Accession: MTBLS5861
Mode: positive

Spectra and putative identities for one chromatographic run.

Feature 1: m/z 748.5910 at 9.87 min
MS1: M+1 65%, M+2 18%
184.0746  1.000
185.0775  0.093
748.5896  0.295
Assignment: [M+H]+ of PC 33:0, C41H82NO8P (rule-based lipid annotation). Only the total of carbons and double bonds is known.
Peaks: 184.0746 C5H15NO4P+; 748.5896 precursor

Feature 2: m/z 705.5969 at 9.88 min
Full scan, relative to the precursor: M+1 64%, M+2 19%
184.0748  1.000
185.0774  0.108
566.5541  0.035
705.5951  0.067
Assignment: Level 3: SM 34:0;O2 | C39H81N2O6P | [M+H]+. Sum composition; the individual chains are not resolved.
Peaks: 184.0748 C5H15NO4P+; 705.5951 precursor

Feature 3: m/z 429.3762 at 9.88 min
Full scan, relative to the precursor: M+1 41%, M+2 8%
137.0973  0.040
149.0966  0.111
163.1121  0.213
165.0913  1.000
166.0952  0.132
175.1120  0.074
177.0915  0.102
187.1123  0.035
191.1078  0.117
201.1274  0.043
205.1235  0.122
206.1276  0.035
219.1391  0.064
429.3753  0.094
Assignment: Ion formula C29H49O2+; adduct and structure open. Likely class: Prenol lipids. Estimated probability 0.98.
Peaks: 137.0973 C9H13O+; 149.0966 C10H13O+; 163.1121 C11H15O+; 165.0913 C10H13O2+; 175.1120 C12H15O+; 177.0915 C11H13O2+; 191.1078 C12H15O2+; 201.1274 C14H17O+; 205.1235 C13H17O2+; 219.1391 C14H19O2+; 429.3753 precursor

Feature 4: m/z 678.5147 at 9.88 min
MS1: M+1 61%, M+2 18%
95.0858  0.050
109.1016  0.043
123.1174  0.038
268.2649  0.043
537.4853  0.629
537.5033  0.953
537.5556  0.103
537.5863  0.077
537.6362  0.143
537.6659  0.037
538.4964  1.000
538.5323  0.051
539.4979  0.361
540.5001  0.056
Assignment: Level 3: PE 31:0 | C36H72NO8P | [M+H]+. Sum composition; the individual chains are not resolved.
Peaks: 95.0858 C7H11+; 109.1016 C8H13+; 268.2649 C17H34NO+

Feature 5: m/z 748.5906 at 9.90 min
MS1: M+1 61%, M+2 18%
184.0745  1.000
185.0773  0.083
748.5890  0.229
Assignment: Fragments are those of a phosphatidylcholine. Mass fits PC 33:0, C41H82NO8P, as [M+H]+. Sum composition; the individual chains are not resolved.
Peaks: 184.0745 C5H15NO4P+; 748.5890 precursor

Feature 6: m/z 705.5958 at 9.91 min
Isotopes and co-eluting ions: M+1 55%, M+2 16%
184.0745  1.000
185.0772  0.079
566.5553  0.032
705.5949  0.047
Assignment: Lipid: SM 34:0;O2 (C39H81N2O6P, [M+H]+).
Peaks: 184.0745 C5H15NO4P+; 705.5949 precursor

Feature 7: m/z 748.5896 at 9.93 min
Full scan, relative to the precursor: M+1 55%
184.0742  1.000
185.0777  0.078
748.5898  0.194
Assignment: Fragments are those of a phosphatidylcholine. Mass fits PC 33:0, C41H82NO8P, as [M+H]+. Sum composition; the individual chains are not resolved.
Peaks: 184.0742 C5H15NO4P+; 748.5898 precursor

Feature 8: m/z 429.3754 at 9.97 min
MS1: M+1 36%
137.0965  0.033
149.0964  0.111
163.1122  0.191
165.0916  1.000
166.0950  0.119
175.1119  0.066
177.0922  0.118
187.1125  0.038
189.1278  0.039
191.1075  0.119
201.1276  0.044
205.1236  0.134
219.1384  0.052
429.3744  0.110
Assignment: Ion formula C29H49O2+; adduct and structure open. Likely class: Prenol lipids. Estimated probability 0.99.
Peaks: 149.0964 C10H13O+; 163.1122 C11H15O+; 165.0916 C10H13O2+; 175.1119 C12H15O+; 177.0922 C11H13O2+; 191.1075 C12H15O2+; 201.1276 C14H17O+; 205.1236 C13H17O2+; 219.1384 C14H19O2+; 429.3744 precursor
Possible structures (probability): Cc1c(C)c2c(c(C)c1O)C=CC(C)(CCCC(C)CCCC(C)CCCC(C)C)O2 as [M+H]+, p=0.12; Tocopherylquinone, CC1=C(C)C(=O)C(CCC(C)(O)CCCC(C)CCCC(C)CCCC(C)C)=C(C)C1=O as [M+H-H2O]+, p=0.09; Cc1c(C)c2c(c(C)c1O)CCC(C)(CCCC(C)CCCC(C)CCCC(C)(C)O)O2 as [M+H-H2O]+, p=0.04; 13-hydroxy-alpha-tocopherol, Cc1c(C)c2c(c(C)c1O)CCC(C)(CCCC(C)CCCC(C)CCCC(C)CO)O2 as [M+H-H2O]+, p=0.03; other, p=0.72

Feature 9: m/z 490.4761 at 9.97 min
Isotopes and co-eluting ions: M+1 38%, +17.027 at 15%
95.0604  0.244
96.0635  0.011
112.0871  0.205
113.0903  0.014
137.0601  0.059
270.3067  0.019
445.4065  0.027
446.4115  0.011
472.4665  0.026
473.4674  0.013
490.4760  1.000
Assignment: Level 3: related to the [M+H]+ ion of histamine-C20:0, CCCCCCCCCCCCCCCCCCCC(=O)NCCc1ncc[nH]1, with +C6H12 (+84.0939 Da). 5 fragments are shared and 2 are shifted. Likely C31H59N3O, observed as [M+H]+. Likely change: C6H12 more (longer chain). The link is tentative.
Peaks: 95.0604 C5H7N2+; 112.0871 C5H10N3+; 472.4665 C31H58N3+ (loss of H2O); 490.4760 precursor

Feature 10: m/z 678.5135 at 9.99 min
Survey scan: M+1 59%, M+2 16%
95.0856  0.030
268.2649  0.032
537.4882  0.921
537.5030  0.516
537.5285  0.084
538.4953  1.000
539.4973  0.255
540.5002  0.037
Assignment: phosphatidylethanolamine; PE 31:0; C36H72NO8P; [M+H]+. Sum composition; the individual chains are not resolved.
Peaks: 537.4882 C34H65O4+ (loss of C2H8NO4P); 537.5285 C35H69O3+ (loss of CH4NO5P)

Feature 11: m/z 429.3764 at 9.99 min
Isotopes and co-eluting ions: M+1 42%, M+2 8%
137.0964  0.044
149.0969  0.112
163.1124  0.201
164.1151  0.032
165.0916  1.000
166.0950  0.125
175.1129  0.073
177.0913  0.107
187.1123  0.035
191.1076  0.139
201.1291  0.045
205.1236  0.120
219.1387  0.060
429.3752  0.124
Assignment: Ion formula C29H49O2+; adduct and structure open. Likely class: Prenol lipids. Estimated probability 0.98.
Peaks: 137.0964 C9H13O+; 149.0969 C10H13O+; 163.1124 C11H15O+; 165.0916 C10H13O2+; 175.1129 C12H15O+; 177.0913 C11H13O2+; 191.1076 C12H15O2+; 201.1291 C14H17O+; 205.1236 C13H17O2+; 219.1387 C14H19O2+; 429.3752 precursor
Possible structures for C29H48O2 [M+H]+ (probability): Cc1c(C)c2c(c(C)c1O)CCC(C)(C=CCC(C)CCCC(C)CCCC(C)C)O2, p=0.26; other, p=0.74

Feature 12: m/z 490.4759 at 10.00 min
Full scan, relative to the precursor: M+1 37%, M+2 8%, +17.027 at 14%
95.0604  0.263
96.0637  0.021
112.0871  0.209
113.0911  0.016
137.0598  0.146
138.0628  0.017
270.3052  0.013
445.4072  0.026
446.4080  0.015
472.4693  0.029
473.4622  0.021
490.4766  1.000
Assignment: Ion C31H60N3O+, likely [M+H]+ of C31H59N3O; structure open. Likely class: Fatty Acyls. Estimated probability 0.98.
Peaks: 95.0604 C5H7N2+; 112.0871 C5H10N3+; 490.4766 precursor

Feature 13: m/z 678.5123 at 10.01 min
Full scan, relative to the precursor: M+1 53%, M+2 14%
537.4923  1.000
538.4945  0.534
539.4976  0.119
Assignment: PE 31:0, C36H72NO8P, [M+H]+; phosphatidylethanolamine by its class-specific fragments.
Peaks: 537.4923 C34H65O4+ (loss of C2H8NO4P)

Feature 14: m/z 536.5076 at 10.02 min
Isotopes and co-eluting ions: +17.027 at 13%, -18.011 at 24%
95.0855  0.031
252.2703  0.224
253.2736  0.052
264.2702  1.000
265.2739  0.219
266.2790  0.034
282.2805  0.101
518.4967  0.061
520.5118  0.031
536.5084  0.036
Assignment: Lipid: Cer 18:1;O2/16:1 (C34H65NO3, [M+H]+). Double-bond positions are not determined.
Peaks: 252.2703 C17H34N+; 264.2702 C18H34N+; 282.2805 C18H36NO+; 518.4967 C34H64NO2+ (loss of H2O); 536.5084 precursor

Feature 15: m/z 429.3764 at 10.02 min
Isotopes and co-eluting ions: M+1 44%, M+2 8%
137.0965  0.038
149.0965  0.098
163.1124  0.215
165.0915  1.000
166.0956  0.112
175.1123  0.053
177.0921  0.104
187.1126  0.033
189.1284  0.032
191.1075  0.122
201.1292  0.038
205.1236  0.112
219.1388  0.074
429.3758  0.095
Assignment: Ion formula C29H49O2+; adduct and structure open. Likely class: Prenol lipids. Estimated probability 0.99.
Peaks: 149.0965 C10H13O+; 163.1124 C11H15O+; 165.0915 C10H13O2+; 175.1123 C12H15O+; 177.0921 C11H13O2+; 191.1075 C12H15O2+; 205.1236 C13H17O2+; 219.1388 C14H19O2+; 429.3758 precursor

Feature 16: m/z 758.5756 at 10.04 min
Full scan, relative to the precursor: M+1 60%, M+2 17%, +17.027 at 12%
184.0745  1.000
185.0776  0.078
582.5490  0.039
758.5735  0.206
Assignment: [M+H]+ of PC 34:2, C42H80NO8P (rule-based lipid annotation). Sum composition; the individual chains are not resolved.
Peaks: 184.0745 C5H15NO4P+; 758.5735 precursor

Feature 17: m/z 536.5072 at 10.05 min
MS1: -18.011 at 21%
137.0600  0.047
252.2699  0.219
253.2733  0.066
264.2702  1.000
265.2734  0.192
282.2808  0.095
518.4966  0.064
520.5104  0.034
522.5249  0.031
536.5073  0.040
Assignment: [M+H]+ of Cer 18:1;O2/16:1, C34H65NO3 (rule-based lipid annotation). Double-bond positions are not determined.
Peaks: 137.0600 C8H9O2+; 252.2699 C17H34N+; 264.2702 C18H34N+; 282.2808 C18H36NO+; 518.4966 C34H64NO2+ (loss of H2O); 536.5073 precursor

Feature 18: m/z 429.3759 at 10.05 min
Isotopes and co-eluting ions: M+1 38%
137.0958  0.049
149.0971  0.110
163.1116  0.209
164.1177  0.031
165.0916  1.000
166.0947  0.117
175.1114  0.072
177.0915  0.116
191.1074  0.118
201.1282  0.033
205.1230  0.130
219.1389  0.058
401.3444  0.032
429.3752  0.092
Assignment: Ion formula C29H49O2+; adduct and structure open. Likely class: Prenol lipids. Estimated probability 0.99.
Peaks: 137.0958 C9H13O+; 149.0971 C10H13O+; 163.1116 C11H15O+; 165.0916 C10H13O2+; 175.1114 C12H15O+; 177.0915 C11H13O2+; 191.1074 C12H15O2+; 205.1230 C13H17O2+; 219.1389 C14H19O2+; 429.3752 precursor
Possible structures (probability): Cc1c(C)c2c(c(C)c1O)C=CC(C)(CCCC(C)CCCC(C)CCCC(C)C)O2 as [M+H]+, p=0.12; Tocopherylquinone, CC1=C(C)C(=O)C(CCC(C)(O)CCCC(C)CCCC(C)CCCC(C)C)=C(C)C1=O as [M+H-H2O]+, p=0.09; Cc1c(C)c2c(c(C)c1O)CCC(C)(CCCC(C)CCCC(C)CCCC(C)(C)O)O2 as [M+H-H2O]+, p=0.04; 13-hydroxy-alpha-tocopherol, Cc1c(C)c2c(c(C)c1O)CCC(C)(CCCC(C)CCCC(C)CCCC(C)CO)O2 as [M+H-H2O]+, p=0.03; other, p=0.72

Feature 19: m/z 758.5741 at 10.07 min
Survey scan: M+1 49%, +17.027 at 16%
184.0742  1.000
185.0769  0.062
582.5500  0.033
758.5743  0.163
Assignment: phosphatidylcholine; PC 34:2; C42H80NO8P; [M+H]+. Sum composition; the individual chains are not resolved.
Peaks: 184.0742 C5H15NO4P+; 758.5743 precursor

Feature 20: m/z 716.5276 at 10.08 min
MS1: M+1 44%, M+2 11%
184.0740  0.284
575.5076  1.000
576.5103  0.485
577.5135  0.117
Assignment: Ion formula C39H75NO8P+; adduct and structure open. Likely class: Glycerophospholipids. Estimated probability 1.00.
Peaks: 184.0740 C5H15NO4P+; 575.5076 C37H67O4+ (loss of C2H8NO4P)

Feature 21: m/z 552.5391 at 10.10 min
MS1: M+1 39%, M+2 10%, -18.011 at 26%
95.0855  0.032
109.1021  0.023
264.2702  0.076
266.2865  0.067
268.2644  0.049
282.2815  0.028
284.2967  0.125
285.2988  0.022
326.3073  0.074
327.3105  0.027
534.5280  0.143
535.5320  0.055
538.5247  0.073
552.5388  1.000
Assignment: Head-group and chain ions give ceramide: Cer 18:1;O2/17:0, C35H69NO3, [M+H]+.
Peaks: 95.0855 C7H11+; 109.1021 C8H13+; 264.2702 C18H34N+; 266.2865 C18H36N+; 268.2644 C17H34NO+; 282.2815 C18H36NO+; 284.2967 C18H38NO+; 326.3073 C20H40NO2+; 534.5280 C35H68NO2+ (loss of H2O); 538.5247 C34H68NO3+ (loss of CH2); 552.5388 precursor

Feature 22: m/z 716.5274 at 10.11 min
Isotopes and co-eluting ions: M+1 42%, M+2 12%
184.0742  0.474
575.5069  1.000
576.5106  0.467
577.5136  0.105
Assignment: Ion formula C39H75NO8P+; adduct and structure open. Likely class: Glycerophospholipids. Estimated probability 1.00.
Peaks: 184.0742 C5H15NO4P+; 575.5069 C37H67O4+ (loss of C2H8NO4P)

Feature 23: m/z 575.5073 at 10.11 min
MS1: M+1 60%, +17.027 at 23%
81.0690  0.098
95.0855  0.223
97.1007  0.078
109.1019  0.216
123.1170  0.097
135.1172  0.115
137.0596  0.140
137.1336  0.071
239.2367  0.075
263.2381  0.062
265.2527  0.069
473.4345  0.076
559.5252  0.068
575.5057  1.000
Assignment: Ion formula C35H68NaO4+; adduct and structure open. This ion alone may not settle the call. Estimated probability 0.93.
Peaks: 95.0855 C7H11+; 97.1007 C7H13+; 109.1019 C8H13+; 123.1170 C9H15+; 135.1172 C10H15+; 137.0596 C8H9O2+; 137.1336 C10H17+; 239.2367 C16H31O+; 263.2381 C18H31O+; 575.5057 precursor

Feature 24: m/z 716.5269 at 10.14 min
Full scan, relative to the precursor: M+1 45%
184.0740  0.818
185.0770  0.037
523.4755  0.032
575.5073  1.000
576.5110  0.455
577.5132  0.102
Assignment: Ion formula C39H75NO8P+; adduct and structure open. Likely class: Glycerophospholipids. Estimated probability 1.00.
Peaks: 184.0740 C5H15NO4P+; 575.5073 C37H67O4+ (loss of C2H8NO4P)

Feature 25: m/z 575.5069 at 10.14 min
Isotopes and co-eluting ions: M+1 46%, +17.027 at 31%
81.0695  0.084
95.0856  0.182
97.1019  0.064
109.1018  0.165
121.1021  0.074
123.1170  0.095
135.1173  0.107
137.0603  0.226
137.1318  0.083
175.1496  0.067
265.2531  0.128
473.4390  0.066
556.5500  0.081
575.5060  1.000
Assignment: Ion formula C35H68NaO4+; adduct and structure open. This ion alone may not settle the call. Estimated probability 0.95.
Peaks: 81.0695 C6H9+; 95.0856 C7H11+; 97.1019 C7H13+; 109.1018 C8H13+; 121.1021 C9H13+; 123.1170 C9H15+; 135.1173 C10H15+; 137.0603 C8H9O2+; 175.1496 C13H19+; 265.2531 C18H33O+; 473.4390 C32H57O2+ (loss of C3H11NaO2); 575.5060 precursor

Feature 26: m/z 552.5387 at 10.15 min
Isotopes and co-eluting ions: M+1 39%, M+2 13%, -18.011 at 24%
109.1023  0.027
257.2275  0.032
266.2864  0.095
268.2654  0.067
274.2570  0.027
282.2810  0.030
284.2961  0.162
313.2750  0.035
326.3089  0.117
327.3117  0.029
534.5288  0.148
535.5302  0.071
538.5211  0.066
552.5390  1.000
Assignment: Ion formula C35H70NO3+; adduct and structure open. Likely class: Sphingolipids. Estimated probability 0.99.
Peaks: 109.1023 C8H13+; 257.2275 C19H29+; 266.2864 C18H36N+; 268.2654 C17H34NO+; 282.2810 C18H36NO+; 284.2961 C18H38NO+; 313.2750 C19H37O3+; 534.5288 C35H68NO2+ (loss of H2O); 538.5211 C34H68NO3+ (loss of CH2); 552.5390 precursor

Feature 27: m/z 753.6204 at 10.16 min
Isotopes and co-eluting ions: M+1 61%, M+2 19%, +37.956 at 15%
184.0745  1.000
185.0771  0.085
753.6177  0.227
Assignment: Unknown.

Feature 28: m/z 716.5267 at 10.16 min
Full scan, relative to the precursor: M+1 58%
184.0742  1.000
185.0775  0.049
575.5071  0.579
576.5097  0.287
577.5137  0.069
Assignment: Ion formula C39H75NO8P+; adduct and structure open. Likely class: Glycerophospholipids. Estimated probability 1.00.
Peaks: 184.0742 C5H15NO4P+; 575.5071 C37H67O4+ (loss of C2H8NO4P)

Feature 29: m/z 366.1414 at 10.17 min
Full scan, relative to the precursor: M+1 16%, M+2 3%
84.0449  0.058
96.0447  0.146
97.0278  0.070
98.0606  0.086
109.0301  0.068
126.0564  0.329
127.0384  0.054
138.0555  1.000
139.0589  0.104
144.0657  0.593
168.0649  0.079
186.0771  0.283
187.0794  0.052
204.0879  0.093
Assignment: Glycan Lacto-N-biose, C14H25NO11, [M+H-H2O]+, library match (level 2). SMILES CC(=O)NC1C(O)OC(CO)C(O)C1OC1OC(CO)C(O)C(O)C1O Stereochemistry is not determined. Belongs to Organooxygen compounds.
Peaks: 84.0449 C4H6NO+; 96.0447 C5H6NO+; 97.0278 C5H5O2+; 98.0606 C5H8NO+; 126.0564 C6H8NO2+; 127.0384 C6H7O3+; 138.0555 C7H8NO2+; 144.0657 C6H10NO3+; 186.0771 C8H12NO4+ (loss of C6H12O6); 204.0879 C8H14NO5+ (loss of C6H10O5)

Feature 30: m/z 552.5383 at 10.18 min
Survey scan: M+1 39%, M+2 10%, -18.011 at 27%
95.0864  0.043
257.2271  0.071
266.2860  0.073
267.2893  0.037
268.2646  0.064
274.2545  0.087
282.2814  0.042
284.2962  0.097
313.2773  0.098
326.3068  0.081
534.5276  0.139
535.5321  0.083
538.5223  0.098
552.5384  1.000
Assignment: Ion formula C35H70NO3+; adduct and structure open. This ion alone may not settle the call. Estimated probability 0.98.
Peaks: 95.0864 C7H11+; 257.2271 C19H29+; 266.2860 C18H36N+; 268.2646 C17H34NO+; 274.2545 C19H32N+; 282.2814 C18H36NO+; 284.2962 C18H38NO+; 326.3068 C20H40NO2+; 534.5276 C35H68NO2+ (loss of H2O); 538.5223 C34H68NO3+ (loss of CH2); 552.5384 precursor
